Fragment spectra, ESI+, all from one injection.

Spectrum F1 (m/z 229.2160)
strong (>30%): 85.101 [C6H13+] 89.060 95.086 [C7H11+] 103.076 [C5H11O2+] 151.039 229.216 [C14H29O2+ (precursor)]
medium (5-30%): 81.070 [C6H9+] 85.065 [C5H9O+] 93.070 [C7H9+] 97.065 [C6H9O+] 113.060 117.091 [C6H13O2+] 119.086 147.117
-> Ion C14H29O2+, likely [M+H]+ of C14H28O2; structure open. Estimated probability 0.93. Retention time: 5 s.

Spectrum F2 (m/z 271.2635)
strong (>30%): 271.263 [C17H35O2+ (precursor)]
medium (5-30%): 81.070 [C6H9+] 83.086 [C6H11+] 85.101 [C6H13+] 89.060 95.085 [C7H11+] 97.101 [C7H13+] 103.075 [C5H11O2+] 117.091 [C6H13O2+] 121.101 [C9H13+] 143.085
weak (<5%): 119.085 135.117 [C10H15+]
-> Ion C17H35O2+, likely [M+H]+ of C17H34O2; structure open. Estimated probability 0.94. Retention time: 5 s.
Chance of each structure for C17H34O2 [M+H]+: Methyl hexadecanoate, CCCCCCCCCCCCCCCC(=O)OC, p=0.30; Ethyl pentadecanoate, CCCCCCCCCCCCCCC(=O)OCC, p=0.04; other, p=0.66

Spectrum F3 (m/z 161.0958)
strong (>30%): 161.096 [C11H13O+ (precursor)]
medium (5-30%): 105.070 [C8H9+ (loss of C3H4O)] 117.070 [C9H9+ (loss of C2H4O)] 119.086 [C9H11+ (loss of C2H2O)] 133.065 [C9H9O+ (loss of C2H4)] 133.101 [C10H13+ (loss of CO)] 143.086 [C11H11+ (loss of H2O)]
weak (<5%): 85.028 89.060 91.054 [C7H7+ (loss of C4H6O)] 97.029 102.092 113.023 134.069
-> Ion formula C11H13O+; adduct and structure open. Estimated probability 1.00. Retention time: 6 s.

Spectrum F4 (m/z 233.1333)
strong (>30%): 91.054 [C7H7+] 233.133 [C18H17+ (precursor)]
medium (5-30%): 105.070 [C8H9+] 117.070 [C9H9+] 155.070 173.081 191.086 [C15H11+ (loss of C3H6)] 205.101 [C16H13+ (loss of C2H4)] 217.107 218.109
weak (<5%): 84.960 111.044 164.931 210.951
-> Ion formula C18H17+; adduct and structure open. Estimated probability 1.00. Retention time: 97 s.
Chance of each structure: C=CC=C1c2ccccc2CCc2ccccc21 as [M+H]+, p=0.11; OCCC=C1c2ccccc2CCc2ccccc21 as [M+H-H2O]+, p=0.03; other, p=0.86

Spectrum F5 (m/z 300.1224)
strong (>30%): 268.097 [C16H14NO3+ (loss of CH4O)] 286.107 [C16H16NO4+ (loss of CH2)]
medium (5-30%): 269.100 287.111
-> Ion C17H18NO4+, likely [M+H]+ of C17H17NO4; structure open. Estimated probability 0.97. Retention time: 111 s.
Chance of each structure for C17H17NO4 [M+H]+: COC(=O)c1cc2cc3c4c(c2oc1=O)CCCN4CCC3 (in silico), p=0.20; other, p=0.80

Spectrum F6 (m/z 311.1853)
strong (>30%): 209.117 [C12H17O3+] 237.112 [C13H17O4+ (loss of C4H10O)]
medium (5-30%): 153.055 [C8H9O3+] 210.121 238.116 255.122 [C13H19O5+ (loss of C4H8)] 293.173 [C17H25O4+ (loss of H2O)] 311.184 [C17H27O5+ (precursor)]
-> Tentative composition C17H27O5+. Estimated probability 0.83. Retention time: 114 s.

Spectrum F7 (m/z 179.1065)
strong (>30%): 179.107 [C11H15O2+ (precursor)]
medium (5-30%): 91.054 [C7H7+ (loss of C4H8O2)] 97.991 105.034 [C7H5O+ (loss of C4H10O)] 116.002 119.049 [C8H7O+ (loss of C3H8O)] 151.075 [C9H11O2+ (loss of C2H4)] 155.974
weak (<5%): 103.075 [C5H11O2+ (loss of C6H4)] 113.964 120.052 121.065 [C8H9O+ (loss of C3H6O)] 138.103 139.027
-> Ion C11H15O2+, likely [M+H]+ of C11H14O2; structure open. Estimated probability 0.94. Retention time: 115 s.

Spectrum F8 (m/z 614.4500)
strong (>30%): 115.075 [C6H11O2+] 117.091 [C6H13O2+] 175.133 [C9H19O3+]
medium (5-30%): 97.065 [C6H9O+] 175.196 292.020 336.120 343.345 590.330
weak (<5%): 99.081 [C6H11O+] 118.096
-> Ion C30H64NO11+, likely [M+NH4]+ of C30H60O11; structure open. Class: Organooxygen compounds. Estimated probability 0.93. Retention time: 118 s.
Chance of each structure for C30H60O11 [M+NH4]+: CC(O)COC(C)COC(C)COC(C)COC(C)COC(C)COC(C)COC(C)COC(C)COCC1CO1 (in silico), p=0.14; CC(CO)OCC(C)OCC(C)OCC(C)OCC(C)OCC(C)OCC(C)OCC(C)OCC(C)OCC1CO1 (in silico), p=0.03; other, p=0.83

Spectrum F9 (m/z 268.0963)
strong (>30%): 268.097 [C16H14NO3+ (precursor)]
medium (5-30%): 212.107 [C14H14NO+ (loss of C2O2)]
weak (<5%): 184.112 [C13H14N+ (loss of C3O3)] 213.110 240.102 [C15H14NO2+ (loss of CO)]
-> Ion formula C16H14NO3+; adduct and structure open. Possibly formed in the source. Estimated probability 0.99. Retention time: 118 s.

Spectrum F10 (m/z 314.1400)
strong (>30%): 149.060 [C9H9O2+] 268.097 [C16H14NO3+ (loss of C2H6O)]
medium (5-30%): 105.034 [C7H5O+] 269.099 286.107 [C16H16NO4+ (loss of C2H4)]
-> Ion formula C18H20NO4+; adduct and structure open. Estimated probability 1.00. Retention time: 125 s.

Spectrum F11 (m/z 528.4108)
strong (>30%): 89.060 [C4H9O2+] 133.086 [C6H13O3+]
medium (5-30%): 85.101 [C6H13+] 177.112 [C8H17O4+] 371.227 [C16H35O9+] 511.382 [C26H55O9+ (loss of NH3)]
weak (<5%): 221.139 [C10H21O5+] 324.890 512.384 515.125
-> Ion C26H58NO9+, likely [M+NH4]+ of C26H54O9; structure open. Estimated probability 0.93. Retention time: 129 s.
Chance of each structure for C26H54O9 [M+NH4]+: CCCCCCCCCCOCCOCCOCCOCCOCCOCCOCCOCCO, p=0.47; CC(C)CCCCCCCOCCOCCOCCOCCOCCOCCOCCOCCO, p=0.08; CCCCCC(CCC)COCCOCCOCCOCCOCCOCCOCCOCCO, p=0.04; other, p=0.41

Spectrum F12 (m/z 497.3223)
strong (>30%): 98.984 [H4O4P+] 155.010 [C3H8O5P+]
medium (5-30%): 90.977 97.101 [C7H13+] 173.021 [C3H10O6P+] 229.047 [C6H14O7P+]
weak (<5%): 87.044 [C4H7O2+] 89.060 [C4H9O2+] 158.965 226.952
-> Lipid LPG O-18:1 (C24H49O8P, [M+H]+); chains and positions are not fixed. Estimated probability 0.93. Retention time: 138 s.

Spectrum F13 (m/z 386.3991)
strong (>30%): 386.399 [C24H52NO2+ (precursor)]
medium (5-30%): 90.977 246.243 [C14H32NO2+] 345.236
weak (<5%): 96.898 101.084 125.096 [C8H13O+] 134.822 168.054 228.232 [C14H30NO+] 251.155 368.671
-> Ion formula C24H52NO2+; adduct and structure open. Estimated probability 0.99. Retention time: 142 s.
Chance of each structure for C24H52NO2 [M]+: didecyl-bis(2-hydroxyethyl)azanium, CCCCCCCCCC[N+](CCO)(CCO)CCCCCCCCCC, p=0.30; didecyl-(2,3-dihydroxypropyl)-methylazanium, CCCCCCCCCC[N+](C)(CCCCCCCCCC)CC(O)CO, p=0.07; other, p=0.63

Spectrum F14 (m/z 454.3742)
strong (>30%): 89.060 [C4H9O2+] 133.086 [C6H13O3+] 283.175 [C12H27O7+]
medium (5-30%): 85.101 [C6H13+] 177.112 [C8H17O4+] 437.348 [C23H49O7+ (loss of NH3)] 438.350
weak (<5%): 117.091 [C6H13O2+] 243.232 [C15H31O2+] 284.178
-> Ion C23H52NO7+, likely [M+NH4]+ of C23H48O7; structure open. Estimated probability 0.95. Retention time: 143 s.
Chance of each structure for C23H48O7 [M+NH4]+: CCCCCCCCCCCOCCOCCOCCOCCOCCOCCO, p=0.13; CCCCCCCCCC(C)OCCOCCOCCOCCOCCOCCO (in silico), p=0.11; CCCCCCC(CCCC)OCCOCCOCCOCCOCCOCCO, p=0.03; CCCCCCCCC(CC)OCCOCCOCCOCCOCCOCCO (in silico), p=0.03; other, p=0.70

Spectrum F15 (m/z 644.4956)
strong (>30%): 89.060 [C4H9O2+] 133.086 [C6H13O3+]
medium (5-30%): 85.101 [C6H13+] 87.044 [C4H7O2+] 90.977 158.964 177.112 [C8H17O4+] 226.951
weak (<5%): 143.866 170.030 [C3H8NO7+] 266.881 459.279 [C20H43O11+] 627.472
-> Ion C32H70NO11+, likely [M+NH4]+ of C32H66O11; structure open. Estimated probability 0.92. Retention time: 148 s.
Chance of each structure for C32H66O11 [M+NH4]+: CCCCCCCCCCCCOCCOCCOCCOCCOCCOCCOCCOCCOCCOCCO, p=0.62; other, p=0.38

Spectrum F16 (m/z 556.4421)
strong (>30%): 89.060 [C4H9O2+] 133.086 [C6H13O3+]
medium (5-30%): 80.948 85.101 [C6H13+] 87.044 [C4H7O2+] 90.977 117.091 [C6H13O2+] 158.964 177.112 [C8H17O4+] 216.923 257.248 [C16H33O2+] 371.226 [C16H35O9+] 539.414 [C28H59O9+ (loss of NH3)]
weak (<5%): 90.063
-> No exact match. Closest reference: Polidocanol, CCCCCCCCCCCCOCCOCCOCCOCCOCCOCCOCCOCCOCCO ([M+NH4]+ 600.4681), shifted by -44.0262 (-C2H4O). Likely C28H58O9, observed as [M+NH4]+. The scaffold is a hypothesis. Retention time: 149 s.

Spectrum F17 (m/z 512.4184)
strong (>30%): 89.060 [C4H9O2+] 133.086 [C6H13O3+]
medium (5-30%): 85.101 [C6H13+] 90.063 90.977 117.091 [C6H13O2+] 142.026 162.997 177.113 [C8H17O4+] 257.248 [C16H33O2+] 327.201 [C14H31O8+] 495.387 [C26H55O8+ (loss of NH3)]
-> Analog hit: Polidocanol | CCCCCCCCCCCCOCCOCCOCCOCCOCCOCCOCCOCCOCCO | [M+NH4]+ | delta -88.0524 | -C4H8O2. Formula C26H54O8, [M+NH4]+. The link is tentative. Retention time: 149 s.

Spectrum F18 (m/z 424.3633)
strong (>30%): 89.060 133.086 239.149 [C10H23O6+]
medium (5-30%): 85.101 [C6H13+] 90.977 177.112 407.337 [C22H47O6+ (loss of NH3)] 408.340
weak (<5%): 134.089 162.998
-> [M+NH4]+ of C22H46O6: Laureth-5, CCCCCCCCCCCCOCCOCCOCCOCCOCCO, or an isomer much like it. Estimated probability 0.94. Retention time: 150 s.
Chance of each structure for C22H46O6 [M+NH4]+: Laureth-5, CCCCCCCCCCCCOCCOCCOCCOCCOCCO, p=0.40; other, p=0.60

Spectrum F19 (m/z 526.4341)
strong (>30%): 89.060 133.086
medium (5-30%): 85.101 [C6H13+] 177.112 327.201 [C14H31O8+] 509.405 [C27H57O8+ (loss of NH3)]
weak (<5%): 90.063 134.089 221.138
-> Ion C27H60NO8+, likely [M+NH4]+ of C27H56O8; structure open. Estimated probability 0.97. Retention time: 152 s.
Chance of each structure for C27H56O8 [M+NH4]+: CCCCCCCCCCCCCOCCOCCOCCOCCOCCOCCOCCO, p=0.19; CCCCCCCCCCCC(C)OCCOCCOCCOCCOCCOCCOCCO (in silico), p=0.10; other, p=0.71

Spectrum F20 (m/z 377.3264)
strong (>30%): 89.060 133.086 195.123 [C8H19O5+]
medium (5-30%): 85.101 [C6H13+] 90.977 107.070 [C4H11O3+] 151.097 [C6H15O4+] 162.997 177.113 184.889
-> Ion C21H45O5+, likely [M+H]+ of C21H44O5; structure open. Estimated probability 0.97. Retention time: 154 s.
Chance of each structure for C21H44O5 [M+H]+: 2-[2-[2-(2-tridecoxyethoxy)ethoxy]ethoxy]ethanol, CCCCCCCCCCCCCOCCOCCOCCOCCO, p=0.46; 2-[2-[2-[2-(11-methyldodecoxy)ethoxy]ethoxy]ethoxy]ethanol, CC(C)CCCCCCCCCCOCCOCCOCCOCCO, p=0.03; other, p=0.51

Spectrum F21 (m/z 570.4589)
strong (>30%): 89.060 [C4H9O2+] 133.086 [C6H13O3+]
medium (5-30%): 85.101 [C6H13+] 87.044 [C4H7O2+] 177.112 [C8H17O4+] 371.228 [C16H35O9+] 553.430 [C29H61O9+ (loss of NH3)]
weak (<5%): 117.091 [C6H13O2+]
-> Level 3: related to the [M+NH4]+ ion of Polidocanol, CCCCCCCCCCCCOCCOCCOCCOCCOCCOCCOCCOCCOCCO, with -CH2O (-30.0106 Da). Ion C29H64NO9+, neutral C29H60O9. The formula is firmer than the structure. Retention time: 154 s.

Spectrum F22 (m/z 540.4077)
strong (>30%): 89.060 [C4H9O2+] 133.086 [C6H13O3+] 142.026 [C6H6O4+•]
medium (5-30%): 85.101 [C6H13+] 87.044 [C4H7O2+] 97.101 [C7H13+] 117.091 [C6H13O2+] 154.081 163.027 177.112 [C8H17O4+] 311.294 327.201 [C14H31O8+] 360.368 449.233
-> Ion C27H58NO9+, likely [M+NH4]+ of C27H54O9; structure open. Estimated probability 0.91. Retention time: 157 s.

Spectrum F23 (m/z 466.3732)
strong (>30%): 89.060 133.086 239.149 [C10H23O6+]
medium (5-30%): 85.101 [C6H13+] 177.112 240.153 421.351 [C23H49O6+ (loss of CH3NO)]
weak (<5%): 466.371 [C24H52NO7+ (precursor)]
-> Ion C24H52NO7+, likely [M+NH4]+ of C24H48O7; structure open. Estimated probability 0.96. Retention time: 161 s.

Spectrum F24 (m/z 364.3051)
strong (>30%): 89.060 151.097 [C6H15O4+]
medium (5-30%): 85.101 [C6H13+] 107.070 [C4H11O3+] 133.086 149.024 152.100
-> Ion C19H42NO5+, likely [M+NH4]+ of C19H38O5; structure open. Estimated probability 0.95. Retention time: 161 s.
Chance of each structure for C19H38O5 [M+NH4]+: 2-[2-(2-dodecoxyethoxy)ethoxy]ethyl formate, CCCCCCCCCCCCOCCOCCOCCOC=O, p=0.30; other, p=0.70

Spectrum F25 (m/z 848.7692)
strong (>30%): 81.070 [C6H9+] 95.086 [C7H11+] 551.504 [C35H67O4+] 575.504 [C37H67O4+] 576.506
medium (5-30%): 83.086 [C6H11+] 85.101 [C6H13+] 93.070 [C7H9+] 97.101 [C7H13+] 109.101 [C8H13+] 123.117 [C9H15+] 239.237 [C16H31O+] 263.236 [C18H31O+] 552.505
-> Level 3: TG 50:2 | C53H98O6 | [M+NH4]+. Retention time: 162 s.

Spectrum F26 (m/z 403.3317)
strong (>30%): 148.076 [C9H10NO+] 165.103 [C9H13N2O+]
medium (5-30%): 147.092 [C9H11N2+] 281.293
weak (<5%): 80.948 90.977 105.034 [C7H5O+] 191.180 [C14H23+] 384.328
-> Ion C25H43N2O2+, likely [M+H]+ of C25H42N2O2; structure open. Estimated probability 0.99. Retention time: 163 s.

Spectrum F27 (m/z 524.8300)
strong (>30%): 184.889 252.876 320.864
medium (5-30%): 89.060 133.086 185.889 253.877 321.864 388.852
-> No confident match or formula. Retention time: 168 s.

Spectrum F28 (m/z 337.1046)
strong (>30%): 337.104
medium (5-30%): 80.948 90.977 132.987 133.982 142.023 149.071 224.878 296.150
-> Unknown. Retention time: 302 s.

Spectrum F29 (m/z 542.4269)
strong (>30%): 89.060 [C4H9O2+] 133.086 [C6H13O3+]
medium (5-30%): 85.101 [C6H13+] 177.112 [C8H17O4+] 200.953 371.227 [C16H35O9+] 525.399 [C27H57O9+ (loss of NH3)]
-> Ion C27H60NO9+, likely [M+NH4]+ of C27H56O9; structure open. Estimated probability 0.95. Retention time: 320 s.
Chance of each structure for C27H56O9 [M+NH4]+: CCCCCCCCCCCOCCOCCOCCOCCOCCOCCOCCOCCO, p=0.18; CCCCCCCCCC(C)OCCOCCOCCOCCOCCOCCOCCOCCO (in silico), p=0.10; CCCCCCCCC(CC)OCCOCCOCCOCCOCCOCCOCCOCCO (in silico), p=0.04; other, p=0.68

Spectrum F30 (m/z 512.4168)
strong (>30%): 89.060 [C4H9O2+] 133.086 [C6H13O3+]
medium (5-30%): 85.101 [C6H13+] 90.977 177.113 [C8H17O4+] 327.201 [C14H31O8+] 495.390 [C26H55O8+ (loss of NH3)]
weak (<5%): 117.091 [C6H13O2+] 134.090 162.998
-> Ion C26H58NO8+, likely [M+NH4]+ of C26H54O8; structure open. Estimated probability 0.97. Retention time: 328 s.
Chance of each structure for C26H54O8 [M+NH4]+: Dodecylheptaglycol, CCCCCCCCCCCCOCCOCCOCCOCCOCCOCCOCCO, p=0.30; other, p=0.70

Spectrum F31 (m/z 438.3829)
strong (>30%): 89.060 133.086 239.149 [C10H23O6+]
medium (5-30%): 85.101 [C6H13+] 90.063 90.977 151.097 [C6H15O4+] 177.113 195.123 [C8H19O5+] 240.152 421.353 [C23H49O6+ (loss of NH3)] 422.356
-> Ion C23H52NO6+, likely [M+NH4]+ of C23H48O6; structure open. Estimated probability 0.98. Retention time: 330 s.
Chance of each structure for C23H48O6 [M+NH4]+: 2-[2-[2-[2-(2-tridecoxyethoxy)ethoxy]ethoxy]ethoxy]ethanol, CCCCCCCCCCCCCOCCOCCOCCOCCOCCO, p=0.30; other, p=0.70

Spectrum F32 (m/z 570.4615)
strong (>30%): 89.060 [C4H9O2+] 133.086 [C6H13O3+]
medium (5-30%): 85.101 [C6H13+] 162.998 177.112 [C8H17O4+] 371.226 [C16H35O9+]
-> Ion C29H64NO9+, likely [M+NH4]+ of C29H60O9; structure open. Estimated probability 0.95. Retention time: 332 s.
Chance of each structure for C29H60O9 [M+NH4]+: CCCCCCCCCCCC(C)OCCOCCOCCOCCOCCOCCOCCOCCO, p=0.26; CCCCCCCCCCCCCOCCOCCOCCOCCOCCOCCOCCOCCO, p=0.14; CCCCCCCCCCC(CC)OCCOCCOCCOCCOCCOCCOCCOCCO (in silico), p=0.04; CCCCCCC(CCCCCC)OCCOCCOCCOCCOCCOCCOCCOCCO (in silico), p=0.03; other, p=0.53

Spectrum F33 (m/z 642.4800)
strong (>30%): 85.101 [C6H13+] 89.060 [C4H9O2+] 133.086 [C6H13O3+] 642.478 [C32H68NO11+ (precursor)]
medium (5-30%): 83.085 [C6H11+] 87.044 [C4H7O2+] 117.055 [C5H9O3+] 177.112 [C8H17O4+] 184.888 205.108 [C9H17O5+] 415.250 443.250 [C19H39O11+]
weak (<5%): 211.068
-> Ion C32H68NO11+, likely [M+NH4]+ of C32H64O11; structure open. Estimated probability 0.95. Retention time: 336 s.

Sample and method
MS platform: Q Exactive
This injection: run type: blank
Title: ONR RatStudy
MassIVE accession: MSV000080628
